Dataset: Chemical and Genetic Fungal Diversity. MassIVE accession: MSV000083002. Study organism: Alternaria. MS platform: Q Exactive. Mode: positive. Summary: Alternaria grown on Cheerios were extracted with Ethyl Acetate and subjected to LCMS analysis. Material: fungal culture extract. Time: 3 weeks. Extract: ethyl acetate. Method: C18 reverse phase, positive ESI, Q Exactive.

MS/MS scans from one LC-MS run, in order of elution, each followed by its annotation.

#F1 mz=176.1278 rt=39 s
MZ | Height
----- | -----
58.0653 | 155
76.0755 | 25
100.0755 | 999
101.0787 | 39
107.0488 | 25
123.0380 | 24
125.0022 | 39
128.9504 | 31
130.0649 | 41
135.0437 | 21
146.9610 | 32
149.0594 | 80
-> Likely formula C8H17NO3 ([M+H]+, ion C8H18NO3+).
Peak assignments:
100.0755 = C5H10NO+ loss of C3H8O2
58.0653 = C3H8N+ loss of C5H10O3

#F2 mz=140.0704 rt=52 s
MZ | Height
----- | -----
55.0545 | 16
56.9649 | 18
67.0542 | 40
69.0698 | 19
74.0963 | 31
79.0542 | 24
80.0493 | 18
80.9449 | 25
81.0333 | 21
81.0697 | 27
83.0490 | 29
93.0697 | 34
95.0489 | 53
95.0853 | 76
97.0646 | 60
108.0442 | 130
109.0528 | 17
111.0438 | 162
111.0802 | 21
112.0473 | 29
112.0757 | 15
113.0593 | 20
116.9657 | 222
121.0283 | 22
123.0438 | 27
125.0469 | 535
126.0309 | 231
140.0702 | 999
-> Likely formula C7H9NO2 ([M+H]+, ion C7H10NO2+).
Peak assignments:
140.0702 = C7H10NO2+ precursor
125.0469 = C6H7NO2+•
123.0438 = C7H7O2+ loss of NH3
111.0438 = C6H7O2+ loss of CH3N
108.0442 = C6H6NO+ loss of CH4O
97.0646 = C6H9O+ loss of HNCO
95.0489 = C6H7O+ loss of CH3NO
83.0490 = C5H7O+ loss of C2H3NO
81.0697 = C6H9+ loss of CHNO2
79.0542 = C6H7+ loss of CH3NO2
67.0542 = C5H7+ loss of C2H3NO2

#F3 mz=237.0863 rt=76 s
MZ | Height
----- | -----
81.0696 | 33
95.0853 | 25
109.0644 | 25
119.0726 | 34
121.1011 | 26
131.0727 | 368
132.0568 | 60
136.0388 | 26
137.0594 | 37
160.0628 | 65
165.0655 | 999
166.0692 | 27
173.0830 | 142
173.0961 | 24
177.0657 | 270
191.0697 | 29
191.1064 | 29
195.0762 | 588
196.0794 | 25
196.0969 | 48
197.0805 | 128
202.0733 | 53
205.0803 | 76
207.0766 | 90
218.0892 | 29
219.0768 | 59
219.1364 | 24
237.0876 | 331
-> Best ion formula, uncertain: C11H13N2O4+.
Candidates, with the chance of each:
0.30 Corynecin I, CC(=O)NC(CO)C(O)c1ccc([N+](=O)[O-])cc1 as [M+H-H2O]+
0.07 CC1=NC(CO)C(c2ccc([N+](=O)[O-])cc2)O1 as [M+H]+
0.63 something else
Peak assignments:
237.0876 = C11H13N2O4+ precursor
219.0768 = C11H11N2O3+ loss of H2O
207.0766 = C10H11N2O3+ loss of CH2O
195.0762 = C9H11N2O3+ loss of C2H2O
177.0657 = C9H9N2O2+ loss of C2H4O2
165.0655 = C8H9N2O2+ loss of C3H4O2
131.0727 = C9H9N+•

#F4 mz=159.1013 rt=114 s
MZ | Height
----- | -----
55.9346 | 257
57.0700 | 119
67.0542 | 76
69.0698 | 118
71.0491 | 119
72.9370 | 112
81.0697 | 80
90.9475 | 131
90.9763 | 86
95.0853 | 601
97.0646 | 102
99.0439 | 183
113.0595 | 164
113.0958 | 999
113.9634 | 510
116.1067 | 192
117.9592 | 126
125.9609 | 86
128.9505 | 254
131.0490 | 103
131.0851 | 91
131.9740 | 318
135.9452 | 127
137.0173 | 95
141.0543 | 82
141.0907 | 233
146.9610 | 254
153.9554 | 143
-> Composition C8H15O3+; not identified further.
Peak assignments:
141.0907 = C8H13O2+ loss of H2O
113.0958 = C7H13O+ loss of CH2O2
113.0595 = C6H9O2+ loss of C2H6O
99.0439 = C5H7O2+ loss of C3H8O
97.0646 = C6H9O+ loss of C2H6O2
95.0853 = C7H11+ loss of CH2O2 + H2O
81.0697 = C6H9+ loss of C2H6O3
71.0491 = C4H7O+ loss of C4H8O2
69.0698 = C5H9+ loss of C3H6O3
67.0542 = C5H7+ loss of C3H8O3
57.0700 = C4H9+ loss of C4H6O3

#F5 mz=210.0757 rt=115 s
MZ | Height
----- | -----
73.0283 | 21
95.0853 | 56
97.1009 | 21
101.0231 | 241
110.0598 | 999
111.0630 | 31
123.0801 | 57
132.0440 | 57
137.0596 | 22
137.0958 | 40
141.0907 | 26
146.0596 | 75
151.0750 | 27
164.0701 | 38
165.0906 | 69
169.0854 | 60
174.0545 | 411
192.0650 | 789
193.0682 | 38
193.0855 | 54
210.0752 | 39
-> Composition C10H12NO4+; not identified further.
Peak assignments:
210.0752 = C10H12NO4+ precursor
192.0650 = C10H10NO3+ loss of H2O
174.0545 = C10H8NO2+ loss of 2 H2O
146.0596 = C9H8NO+ loss of CH2O2 + H2O
132.0440 = C8H6NO+ loss of C2H6O3
123.0801 = C8H11O+ loss of C2HNO3
110.0598 = C6H8NO+ loss of C4H4O3
101.0231 = C4H5O3+ loss of C6H7NO
95.0853 = C7H11+ loss of C3HNO4

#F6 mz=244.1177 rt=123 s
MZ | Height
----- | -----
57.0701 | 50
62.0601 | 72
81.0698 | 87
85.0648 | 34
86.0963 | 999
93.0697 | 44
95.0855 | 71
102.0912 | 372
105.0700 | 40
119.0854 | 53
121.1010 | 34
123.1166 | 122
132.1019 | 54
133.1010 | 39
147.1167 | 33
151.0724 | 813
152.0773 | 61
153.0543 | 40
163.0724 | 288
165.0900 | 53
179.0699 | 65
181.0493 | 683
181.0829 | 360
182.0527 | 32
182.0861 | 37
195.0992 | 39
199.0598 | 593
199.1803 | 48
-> Composition C11H18NO5+; not identified further.
Peak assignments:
199.0598 = C9H11O5+ loss of C2H7N
181.0493 = C9H9O4+ loss of C2H9NO
179.0699 = C10H11O3+ loss of CH7NO2
165.0900 = C10H13O2+ loss of CH5NO3
123.1166 = C9H15+ loss of C2H3NO5
119.0854 = C9H11+ loss of C2H7NO5
105.0700 = C8H9+ loss of C3H9NO5
95.0855 = C7H11+ loss of C4H7NO5
93.0697 = C7H9+ loss of C4H9NO5
81.0698 = C6H9+ loss of C5H9NO5
57.0701 = C4H9+ loss of C7H9NO5

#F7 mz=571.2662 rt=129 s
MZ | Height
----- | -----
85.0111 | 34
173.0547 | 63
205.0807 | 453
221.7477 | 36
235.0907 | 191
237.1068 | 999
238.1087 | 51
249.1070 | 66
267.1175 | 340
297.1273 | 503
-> Composition C18H36N12NaO8+; not identified further.
Peak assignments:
297.1273 = C9H18N6NaO4+
235.0907 = C7H12N6NaO2+

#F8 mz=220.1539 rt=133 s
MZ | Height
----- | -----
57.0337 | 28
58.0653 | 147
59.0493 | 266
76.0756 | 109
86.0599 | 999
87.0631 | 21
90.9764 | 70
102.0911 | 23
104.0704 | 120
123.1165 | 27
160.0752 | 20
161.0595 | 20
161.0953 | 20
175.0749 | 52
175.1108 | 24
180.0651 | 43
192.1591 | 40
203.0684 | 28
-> Composition C10H22NO4+; not identified further.
Peak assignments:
192.1591 = C9H22NO3+ loss of CO
104.0704 = C4H10NO2+ loss of C6H12O2
86.0599 = C4H8NO+ loss of C6H14O3
76.0756 = C3H10NO+ loss of C7H12O3
59.0493 = C3H7O+ loss of C7H15NO3
58.0653 = C3H8N+ loss of C7H14O4

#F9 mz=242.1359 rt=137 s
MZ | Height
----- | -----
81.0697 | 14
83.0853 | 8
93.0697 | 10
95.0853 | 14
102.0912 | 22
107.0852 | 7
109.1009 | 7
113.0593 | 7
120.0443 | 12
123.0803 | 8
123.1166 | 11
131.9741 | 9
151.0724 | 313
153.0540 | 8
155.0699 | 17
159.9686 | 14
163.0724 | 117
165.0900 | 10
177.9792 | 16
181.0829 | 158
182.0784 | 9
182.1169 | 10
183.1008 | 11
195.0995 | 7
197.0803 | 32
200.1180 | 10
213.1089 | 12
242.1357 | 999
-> Composition C10H21NNaO4+; not identified further. Another ion of the same compound would help confirm this.
Peak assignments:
242.1357 = C10H21NNaO4+ precursor
181.0829 = C8H14NaO3+ loss of C2H7NO
155.0699 = C8H11O3+ loss of C2H10NNaO
151.0724 = C7H12NaO2+ loss of C3H9NO2
102.0912 = C5H12NO+ loss of C5H9NaO3
95.0853 = C7H11+ loss of C3H10NNaO4
81.0697 = C6H9+ loss of C4H12NNaO4

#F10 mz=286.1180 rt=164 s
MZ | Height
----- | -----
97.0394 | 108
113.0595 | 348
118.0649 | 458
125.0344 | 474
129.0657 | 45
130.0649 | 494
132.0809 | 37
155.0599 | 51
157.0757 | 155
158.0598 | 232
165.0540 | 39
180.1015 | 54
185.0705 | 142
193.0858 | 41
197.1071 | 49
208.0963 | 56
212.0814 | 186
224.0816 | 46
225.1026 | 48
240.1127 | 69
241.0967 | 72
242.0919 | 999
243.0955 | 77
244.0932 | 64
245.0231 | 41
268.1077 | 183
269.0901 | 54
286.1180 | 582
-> Likely formula C15H15N3O3 ([M+H]+, ion C15H16N3O3+).
Candidates, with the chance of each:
0.11 CC(O)C1NC(=O)C(=Cc2c[nH]c3ccccc23)NC1=O as [M+H]+ (in silico)
0.05 CC(O)C1NC(=O)C2CC3(O)c4ccccc4NC3N2C1=O as [M+H-H2O]+
0.04 3-(3-hydroxypropylamino)-4-(1H-indol-3-yl)pyrrole-2,5-dione, O=C1NC(=O)C(c2c[nH]c3ccccc23)=C1NCCCO as [M+H]+
0.80 something else
Peak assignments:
286.1180 = C15H16N3O3+ precursor
268.1077 = C15H14N3O2+ loss of H2O
242.0919 = C13H12N3O2+ loss of C2H4O
241.0967 = C14H13N2O2+ loss of CH3NO
240.1127 = C14H14N3O+ loss of CH2O2
225.1026 = C14H13N2O+ loss of CH3NO2
224.0816 = C13H10N3O+ loss of C2H6O2
212.0814 = C12H10N3O+ loss of C3H6O2
208.0963 = C11H14NO3+ loss of C4H2N2
197.1071 = C13H13N2+ loss of C2H3NO3
193.0858 = C11H13O3+ loss of C4H3N3
185.0705 = C11H9N2O+ loss of C4H7NO2
158.0598 = C10H8NO+ loss of C5H8N2O2
157.0757 = C10H9N2+ loss of C5H7NO3
155.0599 = C10H7N2+ loss of C5H9NO3
130.0649 = C9H8N+ loss of C6H8N2O3
129.0657 = C5H9N2O2+ loss of C10H7NO
125.0344 = C5H5N2O2+ loss of C10H11NO
118.0649 = C8H8N+ loss of C7H8N2O3
113.0595 = C6H9O2+ loss of C9H7N3O
97.0394 = C4H5N2O+ loss of C11H11NO2

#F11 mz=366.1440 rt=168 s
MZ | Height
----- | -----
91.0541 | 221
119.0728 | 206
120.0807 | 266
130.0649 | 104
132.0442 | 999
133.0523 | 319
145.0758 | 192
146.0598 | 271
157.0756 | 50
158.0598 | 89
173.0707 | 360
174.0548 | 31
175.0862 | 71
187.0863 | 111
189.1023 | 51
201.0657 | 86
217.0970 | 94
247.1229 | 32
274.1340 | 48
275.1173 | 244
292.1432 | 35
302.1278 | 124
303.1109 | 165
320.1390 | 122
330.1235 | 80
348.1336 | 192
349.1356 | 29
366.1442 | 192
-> Likely formula C20H19N3O4 ([M+H]+, ion C20H20N3O4+). Likely class: Carboxylic acids and derivatives.
Candidates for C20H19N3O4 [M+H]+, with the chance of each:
0.19 Raistrickindole A, O=C1C(Cc2ccccc2)N=C(O)C2CC3(O)c4ccccc4NC3ON12
0.09 2R, 3R-dioxeto-Cyclo-(L-Trp-Phe), O=C1NC(CC23OOC2Nc2ccccc23)C(=O)NC1Cc1ccccc1
0.72 something else
Peak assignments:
366.1442 = C20H20N3O4+ precursor
348.1336 = C20H18N3O3+ loss of H2O
330.1235 = C20H16N3O2+ loss of 2 H2O
320.1390 = C19H18N3O2+ loss of CH2O2
303.1109 = C19H15N2O2+ loss of CH5NO2
302.1278 = C19H16N3O+ loss of CH2O2 + H2O
275.1173 = C18H15N2O+ loss of C2H5NO3
274.1340 = C18H16N3+ loss of C2H4O4
217.0970 = C12H13N2O2+ loss of C8H7NO2
201.0657 = C11H9N2O2+ loss of C9H11NO2
189.1023 = C11H13N2O+ loss of C9H7NO3
187.0863 = C11H11N2O+ loss of C9H9NO3
175.0862 = C10H11N2O+ loss of C10H9NO3
173.0707 = C10H9N2O+ loss of C10H11NO3
158.0598 = C10H8NO+
157.0756 = C10H9N2+
146.0598 = C9H8NO+
145.0758 = C9H9N2+
133.0523 = C8H7NO+•
132.0442 = C8H6NO+
130.0649 = C9H8N+
120.0807 = C8H10N+
119.0728 = C8H9N+•
91.0541 = C7H7+

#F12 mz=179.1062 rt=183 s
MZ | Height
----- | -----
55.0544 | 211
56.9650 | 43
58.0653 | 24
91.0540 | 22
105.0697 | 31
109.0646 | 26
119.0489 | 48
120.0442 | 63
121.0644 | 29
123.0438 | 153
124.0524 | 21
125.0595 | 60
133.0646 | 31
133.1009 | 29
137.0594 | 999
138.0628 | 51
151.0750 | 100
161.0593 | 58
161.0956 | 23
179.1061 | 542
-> Composition C11H15O2+; not identified further.
Peak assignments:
179.1061 = C11H15O2+ precursor
151.0750 = C9H11O2+ loss of C2H4
137.0594 = C8H9O2+ loss of C3H6
125.0595 = C7H9O2+ loss of C4H6
123.0438 = C7H7O2+ loss of C4H8
119.0489 = C8H7O+ loss of C3H8O
55.0544 = C4H7+ loss of C7H8O2

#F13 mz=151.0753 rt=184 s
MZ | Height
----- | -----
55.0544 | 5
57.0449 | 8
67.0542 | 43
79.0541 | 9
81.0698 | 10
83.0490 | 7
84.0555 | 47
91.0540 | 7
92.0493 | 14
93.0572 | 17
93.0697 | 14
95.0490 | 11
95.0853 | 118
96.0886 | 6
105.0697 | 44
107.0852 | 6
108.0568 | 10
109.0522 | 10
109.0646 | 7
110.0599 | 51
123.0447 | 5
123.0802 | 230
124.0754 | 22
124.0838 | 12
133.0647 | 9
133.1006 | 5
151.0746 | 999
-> Composition C9H11O2+; not identified further.
Peak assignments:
151.0746 = C9H11O2+ precursor
133.0647 = C9H9O+ loss of H2O
123.0802 = C8H11O+ loss of CO
105.0697 = C8H9+ loss of CH2O2
95.0853 = C7H11+ loss of C2O2
95.0490 = C6H7O+ loss of C3H4O
93.0697 = C7H9+ loss of C2H2O2
81.0698 = C6H9+ loss of C3H2O2
67.0542 = C5H7+ loss of C4H4O2

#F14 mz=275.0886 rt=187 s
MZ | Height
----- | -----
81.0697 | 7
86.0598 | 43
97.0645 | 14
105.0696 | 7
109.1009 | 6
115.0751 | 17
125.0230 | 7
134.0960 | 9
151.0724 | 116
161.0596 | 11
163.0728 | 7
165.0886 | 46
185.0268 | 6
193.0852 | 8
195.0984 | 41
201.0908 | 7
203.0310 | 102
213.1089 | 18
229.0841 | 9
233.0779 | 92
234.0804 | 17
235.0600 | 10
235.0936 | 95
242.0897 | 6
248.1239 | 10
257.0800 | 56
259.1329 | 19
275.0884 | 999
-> Likely formula C13H16O5 ([M+Na]+, ion C13H16NaO5+).
Peak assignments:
275.0884 = C13H16NaO5+ precursor
233.0779 = C11H14NaO4+ loss of C2H2O
203.0310 = C9H8NaO4+ loss of C4H8O
201.0908 = C13H13O2+ loss of H3NaO3
193.0852 = C11H13O3+ loss of C2H3NaO2
163.0728 = C8H12NaO2+ loss of C5H4O3
161.0596 = C10H9O2+ loss of C3H7NaO3
151.0724 = C7H12NaO2+ loss of C6H4O3
125.0230 = C6H5O3+ loss of C7H11NaO2
115.0751 = C6H11O2+ loss of C7H5NaO3
109.1009 = C8H13+ loss of C5H3NaO5
105.0696 = C8H9+ loss of C5H7NaO5
97.0645 = C6H9O+ loss of C7H7NaO4
81.0697 = C6H9+ loss of C7H7NaO5

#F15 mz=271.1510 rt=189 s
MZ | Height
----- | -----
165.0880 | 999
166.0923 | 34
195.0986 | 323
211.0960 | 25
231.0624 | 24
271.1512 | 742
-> Composition C10H19N6O3+; not identified further. Another ion of the same compound would help confirm this.
Peak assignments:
271.1512 = C10H19N6O3+ precursor
195.0986 = C7H11N6O+ loss of C3H8O2
165.0880 = C6H9N6+ loss of C4H10O3

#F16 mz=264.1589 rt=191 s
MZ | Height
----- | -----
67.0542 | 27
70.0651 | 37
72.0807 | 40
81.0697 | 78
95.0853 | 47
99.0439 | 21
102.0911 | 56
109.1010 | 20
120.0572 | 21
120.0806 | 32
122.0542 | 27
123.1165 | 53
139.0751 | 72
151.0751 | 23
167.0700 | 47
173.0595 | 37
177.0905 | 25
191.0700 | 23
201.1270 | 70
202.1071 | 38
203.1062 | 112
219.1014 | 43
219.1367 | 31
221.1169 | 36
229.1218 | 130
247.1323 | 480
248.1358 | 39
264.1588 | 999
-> Composition C15H22NO3+; not identified further.
Peak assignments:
264.1588 = C15H22NO3+ precursor
247.1323 = C15H19O3+ loss of NH3
229.1218 = C15H17O2+ loss of H2O + NH3
221.1169 = C13H17O3+ loss of C2H5N
219.1367 = C14H19O2+ loss of CH3NO
219.1014 = C13H15O3+ loss of C2H7N
203.1062 = C13H15O2+ loss of C2H7NO
201.1270 = C14H17O+ loss of CH5NO2
191.0700 = C11H11O3+ loss of C4H11N
177.0905 = C11H13O2+ loss of C4H9NO
167.0700 = C9H11O3+ loss of C6H11N
151.0751 = C9H11O2+ loss of C6H11NO
139.0751 = C8H11O2+ loss of C7H11NO
123.1165 = C9H15+ loss of C6H7NO3
109.1010 = C8H13+ loss of C7H9NO3
99.0439 = C5H7O2+ loss of C10H15NO
95.0853 = C7H11+ loss of C8H11NO3
81.0697 = C6H9+ loss of C9H13NO3
67.0542 = C5H7+ loss of C10H15NO3

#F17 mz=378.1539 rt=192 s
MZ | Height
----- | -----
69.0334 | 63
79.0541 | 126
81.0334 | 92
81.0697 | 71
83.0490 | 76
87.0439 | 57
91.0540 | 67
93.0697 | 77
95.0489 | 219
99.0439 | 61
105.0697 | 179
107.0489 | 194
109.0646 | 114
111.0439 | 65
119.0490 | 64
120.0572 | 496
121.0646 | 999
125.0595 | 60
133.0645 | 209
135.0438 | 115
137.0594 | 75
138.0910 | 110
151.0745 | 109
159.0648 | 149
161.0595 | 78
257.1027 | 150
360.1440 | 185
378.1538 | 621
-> Best ion formula, uncertain: C19H24NO7+.
Peak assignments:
378.1538 = C19H24NO7+ precursor
360.1440 = C19H22NO6+ loss of H2O
161.0595 = C10H9O2+
159.0648 = C7H11O4+
151.0745 = C9H11O2+
138.0910 = C8H12NO+
137.0594 = C8H9O2+
135.0438 = C8H7O2+
133.0645 = C9H9O+
125.0595 = C7H9O2+
121.0646 = C8H9O+
120.0572 = C8H8O+•
119.0490 = C8H7O+
111.0439 = C6H7O2+
109.0646 = C7H9O+
107.0489 = C7H7O+
105.0697 = C8H9+
99.0439 = C5H7O2+
95.0489 = C6H7O+
93.0697 = C7H9+
91.0540 = C7H7+
87.0439 = C4H7O2+
83.0490 = C5H7O+
81.0697 = C6H9+
81.0334 = C5H5O+
79.0541 = C6H7+
69.0334 = C4H5O+

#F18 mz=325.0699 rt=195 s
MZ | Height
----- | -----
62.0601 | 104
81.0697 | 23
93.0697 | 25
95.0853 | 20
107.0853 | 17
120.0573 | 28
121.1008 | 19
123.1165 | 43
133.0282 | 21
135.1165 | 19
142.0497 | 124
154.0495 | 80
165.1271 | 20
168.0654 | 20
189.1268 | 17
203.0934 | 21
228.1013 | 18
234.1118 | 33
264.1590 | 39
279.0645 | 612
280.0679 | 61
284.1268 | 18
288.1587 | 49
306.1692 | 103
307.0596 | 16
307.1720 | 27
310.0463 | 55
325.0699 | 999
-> Likely formula C18H12O6 ([M+H]+, ion C18H13O6+).
Peak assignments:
325.0699 = C18H13O6+ precursor
279.0645 = C17H11O4+ loss of CH2O2

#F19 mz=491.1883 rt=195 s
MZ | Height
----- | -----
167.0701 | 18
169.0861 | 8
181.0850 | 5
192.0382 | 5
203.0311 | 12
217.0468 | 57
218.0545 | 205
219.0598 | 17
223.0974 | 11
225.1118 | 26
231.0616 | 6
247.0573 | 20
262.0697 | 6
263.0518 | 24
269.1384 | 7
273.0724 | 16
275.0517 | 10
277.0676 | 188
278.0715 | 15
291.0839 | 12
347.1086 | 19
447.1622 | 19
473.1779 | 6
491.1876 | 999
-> Likely formula C23H32O10 ([M+Na]+, ion C23H32NaO10+).
Candidates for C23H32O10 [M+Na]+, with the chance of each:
0.11 COc1cc(=O)oc(C=CC(O)C(O)C2OC2C2(C)OC3(C)C(C)OC(C)(C3O)C2O)c1C (in silico)
0.89 something else
Peak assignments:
491.1876 = C23H32NaO10+ precursor
347.1086 = C16H20NaO7+ loss of C7H12O3
291.0839 = C13H16NaO6+
277.0676 = C12H14NaO6+
275.0517 = C12H12NaO6+
273.0724 = C13H14NaO5+
263.0518 = C11H12NaO6+
247.0573 = C11H12NaO5+
225.1118 = C12H17O4+
218.0545 = C10H11NaO4+•
217.0468 = C10H10NaO4+
203.0311 = C9H8NaO4+
167.0701 = C9H11O3+

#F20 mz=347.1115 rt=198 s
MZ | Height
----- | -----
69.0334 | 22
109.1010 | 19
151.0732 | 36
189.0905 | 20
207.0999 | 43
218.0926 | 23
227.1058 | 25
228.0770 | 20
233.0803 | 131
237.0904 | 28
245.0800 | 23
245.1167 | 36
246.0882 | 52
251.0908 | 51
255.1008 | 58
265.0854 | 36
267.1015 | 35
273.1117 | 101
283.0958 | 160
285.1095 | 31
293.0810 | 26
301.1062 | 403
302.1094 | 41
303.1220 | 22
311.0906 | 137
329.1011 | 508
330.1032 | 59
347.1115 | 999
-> Likely formula C18H18O7 ([M+H]+, ion C18H19O7+).
Peak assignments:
347.1115 = C18H19O7+ precursor
329.1011 = C18H17O6+ loss of H2O
311.0906 = C18H15O5+ loss of 2 H2O
303.1220 = C17H19O5+ loss of CO2
301.1062 = C17H17O5+ loss of CH2O2
293.0810 = C18H13O4+ loss of 3 H2O
283.0958 = C17H15O4+ loss of CH2O2 + H2O
273.1117 = C16H17O4+ loss of C2H2O3
267.1015 = C17H15O3+ loss of CH4O4
265.0854 = C17H13O3+ loss of CH6O4
255.1008 = C16H15O3+ loss of C2H4O4
251.0908 = C13H15O5+ loss of C5H4O2
246.0882 = C14H14O4+•
245.1167 = C15H17O3+ loss of C3H2O4
245.0800 = C14H13O4+ loss of C4H6O3
237.0904 = C16H13O2+ loss of C2H6O5
233.0803 = C13H13O4+ loss of C5H6O3
227.1058 = C15H15O2+ loss of C3H4O5
189.0905 = C12H13O2+ loss of C6H6O5
69.0334 = C4H5O+

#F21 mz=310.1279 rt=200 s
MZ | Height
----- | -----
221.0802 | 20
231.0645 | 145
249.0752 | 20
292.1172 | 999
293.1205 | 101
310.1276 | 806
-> Likely formula C15H19NO6 ([M+H]+, ion C15H20NO6+).
Peak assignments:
310.1276 = C15H20NO6+ precursor
292.1172 = C15H18NO5+ loss of H2O
231.0645 = C13H11O4+ loss of C2H9NO2

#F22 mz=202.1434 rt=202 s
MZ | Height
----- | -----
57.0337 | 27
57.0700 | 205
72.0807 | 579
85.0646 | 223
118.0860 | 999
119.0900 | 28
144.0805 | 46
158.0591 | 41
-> Likely formula C10H19NO3 ([M+H]+, ion C10H20NO3+).
Candidates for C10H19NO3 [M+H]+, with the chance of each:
0.07 3-methyl-2-(2-methylbutanoylamino)butanoic acid, CCC(C)C(=O)NC(C(=O)O)C(C)C (in silico)
0.04 CC(C)CC(=O)NC(C(=O)O)C(C)C
0.89 something else
Peak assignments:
118.0860 = C5H12NO2+ loss of C5H8O
85.0646 = C5H9O+ loss of C5H11NO2
72.0807 = C4H10N+ loss of C6H10O3
57.0700 = C4H9+ loss of C6H11NO3
